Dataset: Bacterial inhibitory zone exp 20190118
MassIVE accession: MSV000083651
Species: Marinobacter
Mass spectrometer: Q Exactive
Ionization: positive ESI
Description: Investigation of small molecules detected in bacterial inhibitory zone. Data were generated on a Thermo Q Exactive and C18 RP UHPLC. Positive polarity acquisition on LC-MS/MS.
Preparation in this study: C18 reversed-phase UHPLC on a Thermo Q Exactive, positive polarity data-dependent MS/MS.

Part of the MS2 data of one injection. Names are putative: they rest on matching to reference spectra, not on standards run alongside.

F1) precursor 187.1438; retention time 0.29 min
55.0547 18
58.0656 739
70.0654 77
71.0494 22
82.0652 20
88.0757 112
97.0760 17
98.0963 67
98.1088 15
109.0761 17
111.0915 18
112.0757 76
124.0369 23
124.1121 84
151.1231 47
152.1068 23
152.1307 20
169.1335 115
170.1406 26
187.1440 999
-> The ion is C9H19N2O2+.
Peak assignments: 58.0656 = C3H8N+ | 70.0654 = C4H8N+ | 88.0757 = C4H10NO+ (loss of C5H9NO) | 98.0963 = C6H12N+ (loss of C3H7NO2) | 112.0757 = C6H10NO+ (loss of C3H9NO) | 124.1121 = C8H14N+ (loss of CH5NO2) | 151.1231 = C9H15N2+ (loss of 2 H2O) | 169.1335 = C9H17N2O+ (loss of H2O) | 187.1440 = precursor

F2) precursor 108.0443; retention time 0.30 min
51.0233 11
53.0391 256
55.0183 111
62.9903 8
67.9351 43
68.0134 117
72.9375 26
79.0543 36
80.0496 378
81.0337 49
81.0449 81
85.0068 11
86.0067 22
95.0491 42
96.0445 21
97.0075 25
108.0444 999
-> The ion is C6H6NO+.
Structure candidates, most likely first: 2,3-dihydropyridine-5-carboxylic acid, O=C(O)C1=CCCN=C1 as [M+H-H2O]+ (5%) | Pyridine-3-carbaldehyde, O=Cc1cccnc1 as [M+H]+ (5%) | other (90%)
Peak assignments: 53.0391 = C4H5+ (loss of C2HNO) | 55.0183 = C3H3O+ (loss of C3H3N) | 68.0134 = C3H2NO+ (loss of C3H4) | 80.0496 = C5H6N+ (loss of CO) | 81.0337 = C5H5O+ (loss of HCN) | 108.0444 = precursor

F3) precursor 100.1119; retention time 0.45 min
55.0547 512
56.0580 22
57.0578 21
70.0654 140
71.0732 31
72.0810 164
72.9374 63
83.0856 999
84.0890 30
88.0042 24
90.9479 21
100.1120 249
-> Likely formula C6H13N ([M+H]+, ion C6H14N+). Likely class: Organonitrogen compounds.
Structure candidates for C6H13N [M+H]+, most likely first: Cyclohexylamine, NC1CCCCC1 (12%) | 2,2,3,3-tetramethylaziridine, CC1(C)NC1(C)C (4%) | other (84%)
Peak assignments: 55.0547 = C4H7+ (loss of C2H7N) | 70.0654 = C4H8N+ (loss of C2H6) | 72.0810 = C4H10N+ (loss of C2H4) | 83.0856 = C6H11+ (loss of NH3) | 100.1120 = precursor

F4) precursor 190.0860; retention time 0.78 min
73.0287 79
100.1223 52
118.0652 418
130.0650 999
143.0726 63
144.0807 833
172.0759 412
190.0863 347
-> Likely formula C11H11NO2 ([M+H]+, ion C11H12NO2+). Likely class: Indoles and derivatives.
Structure candidates for C11H11NO2 [M+H]+, most likely first: 2-hydroxy-3-(1H-indol-3-yl)propanal, O=CC(O)Cc1c[nH]c2ccccc12 (25%) | 2-hydroxy-3-(1H-indol-2-yl)propanal, O=CC(O)Cc1cc2ccccc2[nH]1 (5%) | other (70%)
Peak assignments: 73.0287 = C3H5O2+ | 118.0652 = C8H8N+ (loss of C3H4O2) | 130.0650 = C9H8N+ (loss of C2H4O2) | 144.0807 = C10H10N+ (loss of CH2O2) | 172.0759 = C11H10NO+ (loss of H2O) | 190.0863 = precursor

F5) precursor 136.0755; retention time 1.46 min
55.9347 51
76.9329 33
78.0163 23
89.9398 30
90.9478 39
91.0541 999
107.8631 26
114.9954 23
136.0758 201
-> The ion is C8H10NO+. Likely class: Benzene and substituted derivatives.
Peak assignments: 91.0541 = C7H7+ (loss of CH3NO) | 136.0758 = precursor

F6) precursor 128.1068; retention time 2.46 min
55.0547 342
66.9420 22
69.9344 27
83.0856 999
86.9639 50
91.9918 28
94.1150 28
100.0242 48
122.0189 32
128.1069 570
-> The ion is C7H14NO+.
Peak assignments: 55.0547 = C4H7+ (loss of C3H7NO) | 83.0856 = C6H11+ (loss of CH3NO) | 128.1069 = precursor

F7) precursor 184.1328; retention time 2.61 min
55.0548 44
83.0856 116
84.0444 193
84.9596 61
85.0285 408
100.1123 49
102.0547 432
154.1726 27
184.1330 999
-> Likely formula C10H17NO2 ([M+H]+, ion C10H18NO2+).
Structure candidates for C10H17NO2 [M+H]+, most likely first: N-cyclohexyl-3-oxobutanamide, CC(=O)CC(=O)NC1CCCCC1 (8%) | 4-(cyclohexylamino)but-2-enoic acid, O=C(O)C=CCNC1CCCCC1 (6%) | other (86%)
Peak assignments: 55.0548 = C4H7+ | 83.0856 = C6H11+ | 84.0444 = C4H6NO+ | 85.0285 = C4H5O2+ (loss of C6H13N) | 100.1123 = C6H14N+ (loss of C4H4O2) | 102.0547 = C4H8NO2+ (loss of C6H10) | 184.1330 = precursor

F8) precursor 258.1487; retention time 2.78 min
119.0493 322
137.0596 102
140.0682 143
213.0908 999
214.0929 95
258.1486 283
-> The ion is C16H20NO2+. Likely class: Benzene and substituted derivatives.
Peak assignments: 119.0493 = C8H7O+ | 137.0596 = C8H9O2+ | 213.0908 = C14H13O2+ (loss of C2H7N) | 258.1486 = precursor

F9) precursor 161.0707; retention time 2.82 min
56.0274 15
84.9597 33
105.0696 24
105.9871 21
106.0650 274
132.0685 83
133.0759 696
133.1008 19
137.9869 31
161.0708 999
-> Likely formula C9H8N2O ([M+H]+, ion C9H9N2O+).
Structure candidates for C9H8N2O [M+H]+, most likely first: N-(1H-indol-3-yl)formamide, O=CNc1c[nH]c2ccccc12 (20%) | 4-(1,3-oxazol-5-yl)aniline, Nc1ccc(-c2cnco2)cc1 (4%) | other (76%)
Peak assignments: 106.0650 = C7H8N+ (loss of C2HNO) | 132.0685 = C8H8N2+• | 133.0759 = C8H9N2+ (loss of CO) | 161.0708 = precursor

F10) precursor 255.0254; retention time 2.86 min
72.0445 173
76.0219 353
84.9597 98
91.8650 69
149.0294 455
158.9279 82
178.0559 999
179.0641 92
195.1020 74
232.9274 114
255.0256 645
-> Ion formula probably C10H11N2O2S2+.
Peak assignments: 72.0445 = C3H6NO+ | 76.0219 = C2H6NS+ | 149.0294 = C8H7NS+• | 178.0559 = C9H10N2S+• | 179.0641 = C9H11N2S+ (loss of CO2S) | 255.0256 = precursor

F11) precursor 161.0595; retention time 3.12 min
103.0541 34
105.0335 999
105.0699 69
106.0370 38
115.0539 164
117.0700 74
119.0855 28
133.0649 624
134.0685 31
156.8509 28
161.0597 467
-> The ion is C10H9O2+.
Peak assignments: 105.0335 = C7H5O+ (loss of C3H4O) | 105.0699 = C8H9+ (loss of C2O2) | 115.0539 = C9H7+ (loss of CH2O2) | 117.0700 = C9H9+ (loss of CO2) | 133.0649 = C9H9O+ (loss of CO) | 161.0597 = precursor

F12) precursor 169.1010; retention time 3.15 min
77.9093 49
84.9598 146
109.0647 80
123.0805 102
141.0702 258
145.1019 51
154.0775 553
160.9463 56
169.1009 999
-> The ion is C13H13+.
Peak assignments: 141.0702 = C11H9+ (loss of C2H4) | 154.0775 = C12H10+• | 169.1009 = precursor

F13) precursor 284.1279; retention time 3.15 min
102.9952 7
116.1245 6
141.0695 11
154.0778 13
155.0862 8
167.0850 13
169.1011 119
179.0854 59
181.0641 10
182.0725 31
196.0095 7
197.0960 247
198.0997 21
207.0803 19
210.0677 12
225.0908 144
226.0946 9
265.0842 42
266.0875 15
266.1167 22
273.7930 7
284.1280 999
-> The ion is C17H18NO3+.
Peak assignments: 141.0695 = C11H9+ | 167.0850 = C13H11+ | 169.1011 = C13H13+ | 179.0854 = C14H11+ | 181.0641 = C13H9O+ | 182.0725 = C13H10O+• | 197.0960 = C14H13O+ (loss of C3H5NO2) | 207.0803 = C15H11O+ (loss of C2H7NO2) | 225.0908 = C15H13O2+ (loss of C2H5NO) | 266.1167 = C17H16NO2+ (loss of H2O) | 284.1280 = precursor

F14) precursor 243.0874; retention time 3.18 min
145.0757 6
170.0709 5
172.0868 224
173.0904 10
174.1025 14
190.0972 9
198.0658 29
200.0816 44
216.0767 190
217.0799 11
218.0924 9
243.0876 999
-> C12H10N4O2, seen as [M+H]+. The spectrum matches lumichrome, Cc1cc2nc3[nH]c(=O)[nH]c(=O)c3nc2cc1C (MSI level 2). Belongs to Pteridines and derivatives.
Peak assignments: 145.0757 = C9H9N2+ (loss of C3H2N2O2) | 170.0709 = C10H8N3+ (loss of C2H3NO2) | 172.0868 = C10H10N3+ (loss of C2HNO2) | 198.0658 = C11H8N3O+ (loss of CH3NO) | 200.0816 = C11H10N3O+ (loss of HNCO) | 216.0767 = C11H10N3O2+ (loss of HCN) | 243.0876 = precursor

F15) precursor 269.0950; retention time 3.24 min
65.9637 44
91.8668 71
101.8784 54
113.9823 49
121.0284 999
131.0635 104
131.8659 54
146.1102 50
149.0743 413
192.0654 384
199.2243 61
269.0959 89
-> Likely formula C12H16N2O3S ([M+H]+, ion C12H17N2O3S+).
Structure candidates for C12H16N2O3S [M+H]+, most likely first: O=C(CCNC(=O)c1ccc(O)cc1)NCCS (in silico) (21%) | other (79%)
Peak assignments: 121.0284 = C7H5O2+ | 131.0635 = C5H11N2S+ | 149.0743 = C5H13N2OS+ | 192.0654 = C10H10NO3+ (loss of C2H7NS) | 269.0959 = precursor

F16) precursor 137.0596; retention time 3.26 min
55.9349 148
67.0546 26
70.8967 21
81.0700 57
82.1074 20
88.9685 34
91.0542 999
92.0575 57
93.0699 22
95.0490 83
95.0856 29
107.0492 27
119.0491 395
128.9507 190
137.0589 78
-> Level 2: Phenylacetic acid | C8H8O2 | [M+H]+ | O=C(O)Cc1ccccc1.
Peak assignments: 67.0546 = C5H7+ (loss of C3H2O2) | 81.0700 = C6H9+ (loss of C2O2) | 91.0542 = C7H7+ benzyl/tropylium | 93.0699 = C7H9+ (loss of CO2) | 95.0490 = C6H7O+ (loss of C2H2O) | 107.0492 = C7H7O+ (loss of CH2O) | 119.0491 = C8H7O+ (loss of H2O) | 137.0589 = precursor

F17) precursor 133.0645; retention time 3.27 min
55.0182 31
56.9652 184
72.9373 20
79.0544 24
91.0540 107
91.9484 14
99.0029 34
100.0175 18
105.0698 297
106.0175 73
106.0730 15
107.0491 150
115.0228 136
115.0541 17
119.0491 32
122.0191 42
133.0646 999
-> Likely formula C9H8O ([M+H]+, ion C9H9O+).
Structure candidates for C9H8O [M+H]+, most likely first: indan-2-one, O=C1Cc2ccccc2C1 (13%) | 1a,6b-dihydro-1H-cyclopropa[b][1]benzofuran, c1ccc2c(c1)OC1CC21 (6%) | cinnamaldehyde, O=CC=Cc1ccccc1 (5%) | other (76%)
Peak assignments: 55.0182 = C3H3O+ (loss of C6H6) | 79.0544 = C6H7+ (loss of C3H2O) | 91.0540 = C7H7+ (loss of C2H2O) | 105.0698 = C8H9+ (loss of CO) | 107.0491 = C7H7O+ (loss of C2H2) | 115.0541 = C9H7+ (loss of H2O) | 119.0491 = C8H7O+ (loss of CH2) | 133.0646 = precursor

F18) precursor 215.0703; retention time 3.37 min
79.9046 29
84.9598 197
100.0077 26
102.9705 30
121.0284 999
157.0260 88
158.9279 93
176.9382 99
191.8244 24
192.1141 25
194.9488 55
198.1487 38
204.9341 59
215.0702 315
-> Likely formula C13H10O3 ([M+H]+, ion C13H11O3+).
Structure candidates for C13H10O3 [M+H]+, most likely first: Phenyl salicylate, O=C(Oc1ccccc1)c1ccccc1O (22%) | 4,4'-Dihydroxybenzophenone, O=C(c1ccc(O)cc1)c1ccc(O)cc1 (19%) | 2,4'-Dihydroxybenzophenone, O=C(c1ccc(O)cc1)c1ccccc1O (12%) | 2,2'-Dihydroxybenzophenone, O=C(c1ccccc1O)c1ccccc1O (8%) | other (39%)
Peak assignments: 121.0284 = C7H5O2+ (loss of C6H6O) | 215.0702 = precursor

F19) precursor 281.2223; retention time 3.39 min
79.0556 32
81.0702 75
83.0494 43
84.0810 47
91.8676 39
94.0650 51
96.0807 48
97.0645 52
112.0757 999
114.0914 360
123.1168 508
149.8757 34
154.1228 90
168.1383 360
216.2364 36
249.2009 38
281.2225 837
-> The ion is C16H29N2O2+.
Peak assignments: 81.0702 = C6H9+ | 83.0494 = C5H7O+ | 84.0810 = C5H10N+ | 94.0650 = C6H8N+ | 96.0807 = C6H10N+ | 97.0645 = C6H9O+ | 112.0757 = C6H10NO+ | 114.0914 = C6H12NO+ | 123.1168 = C9H15+ | 154.1228 = C9H16NO+ | 168.1383 = C10H18NO+ | 281.2225 = precursor

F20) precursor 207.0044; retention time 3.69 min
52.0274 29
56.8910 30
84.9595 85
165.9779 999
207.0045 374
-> The ion is C9H7N2S2+.
Peak assignments: 165.9779 = C7H4NS2+ (loss of C2H3N) | 207.0045 = precursor

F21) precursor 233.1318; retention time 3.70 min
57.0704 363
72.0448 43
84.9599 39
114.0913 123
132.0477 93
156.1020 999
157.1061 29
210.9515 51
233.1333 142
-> Likely formula C10H20N2O2S ([M+H]+, ion C10H21N2O2S+). Likely class: Carboxylic acids and derivatives.
Structure candidates for C10H20N2O2S [M+H]+, most likely first: CCC(C)C(=O)NCCC(=O)NCCS (in silico) (15%) | other (85%)
Peak assignments: 57.0704 = C4H9+ | 72.0448 = C3H6NO+ | 114.0913 = C6H12NO+ | 132.0477 = C5H10NOS+ | 156.1020 = C8H14NO2+ (loss of C2H7NS) | 233.1333 = precursor

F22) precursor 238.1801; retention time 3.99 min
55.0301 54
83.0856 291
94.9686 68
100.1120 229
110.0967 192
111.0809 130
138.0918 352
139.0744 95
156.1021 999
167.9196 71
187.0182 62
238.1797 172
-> The ion is C14H24NO2+.
Peak assignments: 83.0856 = C6H11+ | 100.1120 = C6H14N+ | 110.0967 = C7H12N+ | 111.0809 = C7H11O+ | 138.0918 = C8H12NO+ | 139.0744 = C8H11O2+ (loss of C6H13N) | 156.1021 = C8H14NO2+ (loss of C6H10) | 238.1797 = precursor

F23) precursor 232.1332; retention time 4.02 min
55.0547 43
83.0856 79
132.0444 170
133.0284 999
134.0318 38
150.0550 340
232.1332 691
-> Likely formula C14H17NO2 ([M+H]+, ion C14H18NO2+).
Structure candidates for C14H17NO2 [M+H]+, most likely first: 3-(cyclohexylamino)-3H-2-benzofuran-1-one, O=C1OC(NC2CCCCC2)c2ccccc21 (31%) | 2-cyclohexyl-3-hydroxy-3H-isoindol-1-one, O=C1c2ccccc2C(O)N1C1CCCCC1 (3%) | other (66%)
Peak assignments: 55.0547 = C4H7+ | 83.0856 = C6H11+ | 132.0444 = C8H6NO+ | 133.0284 = C8H5O2+ (loss of C6H13N) | 150.0550 = C8H8NO2+ (loss of C6H10) | 232.1332 = precursor

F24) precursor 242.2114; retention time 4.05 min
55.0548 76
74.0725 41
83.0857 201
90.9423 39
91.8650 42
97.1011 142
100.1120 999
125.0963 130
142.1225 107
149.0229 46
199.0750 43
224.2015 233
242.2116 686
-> Likely formula C14H27NO2 ([M+H]+, ion C14H28NO2+).
Structure candidates for C14H27NO2 [M+H]+, most likely first: O=C(CCCCCCCO)NC1CCCCC1 (in silico) (15%) | other (85%)
Peak assignments: 55.0548 = C4H7+ | 83.0857 = C6H11+ | 97.1011 = C7H13+ | 100.1120 = C6H14N+ | 125.0963 = C8H13O+ | 142.1225 = C8H16NO+ | 224.2015 = C14H26NO+ (loss of H2O) | 242.2116 = precursor

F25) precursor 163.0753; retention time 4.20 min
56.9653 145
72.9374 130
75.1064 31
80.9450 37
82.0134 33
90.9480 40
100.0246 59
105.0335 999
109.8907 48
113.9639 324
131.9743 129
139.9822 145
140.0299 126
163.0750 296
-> The ion is C10H11O2+.
Structure candidates, most likely first: Benzoylacetone, CC(=O)CC(=O)c1ccccc1 as [M+H]+ (30%) | Allyl benzoate, C=CCOC(=O)c1ccccc1 as [M+H]+ (6%) | 2-hydroxypropyl benzoate, CC(O)COC(=O)c1ccccc1 as [M+H-H2O]+ (5%) | 3-hydroxypropyl benzoate, O=C(OCCCO)c1ccccc1 as [M+H-H2O]+ (3%) | other (56%)
Peak assignments: 105.0335 = C7H5O+ (loss of C3H6O) | 163.0750 = precursor
